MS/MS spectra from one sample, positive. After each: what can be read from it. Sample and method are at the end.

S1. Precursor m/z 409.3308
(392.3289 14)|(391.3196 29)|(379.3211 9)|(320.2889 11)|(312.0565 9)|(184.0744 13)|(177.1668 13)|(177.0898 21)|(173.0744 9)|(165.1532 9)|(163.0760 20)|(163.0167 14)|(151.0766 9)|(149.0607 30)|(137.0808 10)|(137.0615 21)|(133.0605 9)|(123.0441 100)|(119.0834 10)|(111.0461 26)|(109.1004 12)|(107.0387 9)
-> Composition C25H45O4+; not identified further. Estimated probability 0.93. Retention time: 258 s.
Assigned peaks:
- m/z 392.3289 C25H44O3+•
- m/z 391.3196 C25H43O3+ loss of H2O
- m/z 379.3211 C24H43O3+ loss of CH2O
- m/z 177.0898 C11H13O2+
- m/z 163.0760 C10H11O2+
- m/z 137.0808 C5H13O4+
- m/z 123.0441 C7H7O2+
- m/z 109.1004 C8H13+

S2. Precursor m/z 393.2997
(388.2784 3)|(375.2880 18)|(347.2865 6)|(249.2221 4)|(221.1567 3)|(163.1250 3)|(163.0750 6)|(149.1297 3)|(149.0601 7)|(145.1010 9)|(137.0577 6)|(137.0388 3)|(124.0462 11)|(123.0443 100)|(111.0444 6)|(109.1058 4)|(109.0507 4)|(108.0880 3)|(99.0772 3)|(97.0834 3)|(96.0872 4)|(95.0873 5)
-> Ion C24H41O4+, likely [M+H]+ of C24H40O4; structure open. Estimated probability 0.91. Retention time: 288 s.
Assigned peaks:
- m/z 375.2880 C24H39O3+ loss of H2O
- m/z 249.2221 C17H29O+
- m/z 163.0750 C10H11O2+
- m/z 149.0601 C9H9O2+
- m/z 145.1010 C11H13+
- m/z 123.0443 C7H7O2+
- m/z 111.0444 C6H7O2+

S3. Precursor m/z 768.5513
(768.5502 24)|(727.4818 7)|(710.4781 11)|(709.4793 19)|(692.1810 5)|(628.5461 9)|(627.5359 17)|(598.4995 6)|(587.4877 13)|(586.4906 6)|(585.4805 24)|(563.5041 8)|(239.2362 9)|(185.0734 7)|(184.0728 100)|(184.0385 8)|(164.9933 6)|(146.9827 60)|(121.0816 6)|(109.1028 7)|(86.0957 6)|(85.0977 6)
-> Composition C43H79NO8P+; not identified further. Likely class: Glycerophospholipids. Estimated probability 0.98. Retention time: 472 s.
Assigned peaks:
- m/z 768.5502 C43H79NO8P+ (precursor)
- m/z 710.4781 C39H69NO8P+ loss of C4H10
- m/z 709.4793 C40H70O8P+ loss of C3H9N
- m/z 627.5359 C41H71O4+
- m/z 598.4995 C42H64NO+
- m/z 563.5041 C36H67O4+
- m/z 239.2362 C16H31O+
- m/z 184.0728 C5H15NO4P+
- m/z 184.0385 C11H6NO2+
- m/z 86.0957 C5H12N+

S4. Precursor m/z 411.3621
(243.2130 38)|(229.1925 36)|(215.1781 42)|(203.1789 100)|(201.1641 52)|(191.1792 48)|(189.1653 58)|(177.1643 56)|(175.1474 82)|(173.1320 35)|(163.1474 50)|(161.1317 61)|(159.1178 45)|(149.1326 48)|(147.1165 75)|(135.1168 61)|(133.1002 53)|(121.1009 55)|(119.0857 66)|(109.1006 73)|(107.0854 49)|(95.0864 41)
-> Ion C29H47O+, likely [M+H]+ of C29H46O; structure open. Estimated probability 0.82. Retention time: 344 s.
Candidates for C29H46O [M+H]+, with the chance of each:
- 29% CC1(C)CCC2CCC3(C)C(=CCC4C5(C)CCC(=O)C(C)(C)C5CCC43C)C2C1
- 3% CC1CCC2(C)CCC3(C)C(=CCC4C5(C)CCC(=O)C(C)C5CCC43C)C2C1C
- 68% none of these
Assigned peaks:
- m/z 215.1781 C16H23+
- m/z 203.1789 C15H23+
- m/z 201.1641 C15H21+
- m/z 191.1792 C14H23+
- m/z 177.1643 C13H21+
- m/z 175.1474 C13H19+
- m/z 173.1320 C13H17+
- m/z 163.1474 C12H19+
- m/z 161.1317 C12H17+
- m/z 149.1326 C11H17+
- m/z 147.1165 C11H15+
- m/z 135.1168 C10H15+
- m/z 133.1002 C10H13+
- m/z 121.1009 C9H13+
- m/z 119.0857 C9H11+
- m/z 109.1006 C8H13+
- m/z 107.0854 C8H11+

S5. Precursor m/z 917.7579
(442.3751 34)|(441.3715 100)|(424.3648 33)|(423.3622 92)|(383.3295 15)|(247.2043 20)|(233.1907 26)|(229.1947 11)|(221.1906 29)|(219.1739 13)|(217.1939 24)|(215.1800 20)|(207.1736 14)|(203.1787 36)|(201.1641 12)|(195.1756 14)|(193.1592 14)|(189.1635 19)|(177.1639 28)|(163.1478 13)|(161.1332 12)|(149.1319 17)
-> Composition C60H101O6+; not identified further. Likely class: Prenol lipids. Estimated probability 0.97. Retention time: 277 s.
Assigned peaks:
- m/z 441.3715 C30H49O2+
- m/z 423.3622 C30H47O+
- m/z 383.3295 C27H43O+
- m/z 247.2043 C17H27O+
- m/z 233.1907 C16H25O+
- m/z 229.1947 C17H25+
- m/z 221.1906 C15H25O+
- m/z 219.1739 C15H23O+
- m/z 217.1939 C16H25+
- m/z 215.1800 C16H23+
- m/z 207.1736 C14H23O+
- m/z 203.1787 C15H23+
- m/z 201.1641 C15H21+
- m/z 193.1592 C13H21O+
- m/z 189.1635 C14H21+
- m/z 177.1639 C13H21+
- m/z 163.1478 C12H19+
- m/z 161.1332 C12H17+
- m/z 149.1319 C11H17+

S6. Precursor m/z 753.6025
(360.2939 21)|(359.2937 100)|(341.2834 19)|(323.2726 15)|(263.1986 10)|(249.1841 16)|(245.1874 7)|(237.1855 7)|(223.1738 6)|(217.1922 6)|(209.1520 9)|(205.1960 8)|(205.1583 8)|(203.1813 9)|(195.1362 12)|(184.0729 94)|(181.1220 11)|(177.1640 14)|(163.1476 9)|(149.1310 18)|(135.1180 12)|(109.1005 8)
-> Formula C24H40O3, ion [2M+H]+. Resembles Lithocholic acid (C12(C)CCC(O)CC1CCC1C2CCC2(C)C(C(C)CCC(=O)O)CCC12) but not peak for peak; possibly an isomer. Retention time: 254 s.
Assigned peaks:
- m/z 359.2937 C24H39O2+
- m/z 341.2834 C24H37O+
- m/z 323.2726 C24H35+
- m/z 263.1986 C17H27O2+
- m/z 249.1841 C16H25O2+
- m/z 237.1855 C15H25O2+
- m/z 209.1520 C13H21O2+
- m/z 205.1960 C15H25+
- m/z 205.1583 C14H21O+
- m/z 181.1220 C11H17O2+
- m/z 177.1640 C13H21+
- m/z 163.1476 C12H19+
- m/z 109.1005 C8H13+

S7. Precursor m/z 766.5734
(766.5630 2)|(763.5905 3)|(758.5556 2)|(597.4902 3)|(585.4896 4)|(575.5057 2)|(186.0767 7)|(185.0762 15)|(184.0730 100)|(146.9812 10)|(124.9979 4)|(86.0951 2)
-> Composition C44H81NO7P+; not identified further. Likely class: Glycerophospholipids. Estimated probability 1.00. Retention time: 414 s.
Assigned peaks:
- m/z 184.0730 C5H15NO4P+

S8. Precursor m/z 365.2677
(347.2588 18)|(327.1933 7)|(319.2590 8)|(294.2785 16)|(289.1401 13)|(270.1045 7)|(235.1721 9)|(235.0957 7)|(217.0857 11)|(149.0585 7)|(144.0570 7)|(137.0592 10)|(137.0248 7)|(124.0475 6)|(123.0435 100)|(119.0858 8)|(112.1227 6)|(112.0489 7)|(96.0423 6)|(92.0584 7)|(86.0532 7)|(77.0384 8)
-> Composition C22H37O4+; not identified further. Estimated probability 0.97. Retention time: 244 s.
Assigned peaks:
- m/z 347.2588 C22H35O3+ loss of H2O
- m/z 149.0585 C9H9O2+
- m/z 137.0592 C8H9O2+
- m/z 123.0435 C7H7O2+
- m/z 119.0858 C9H11+
- m/z 77.0384 C6H5+

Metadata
Source: Mus musculus
Instrument: impact
Run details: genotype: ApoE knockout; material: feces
Title: ApoE-Knockout Mice Hypoxia Antibiotics
MassIVE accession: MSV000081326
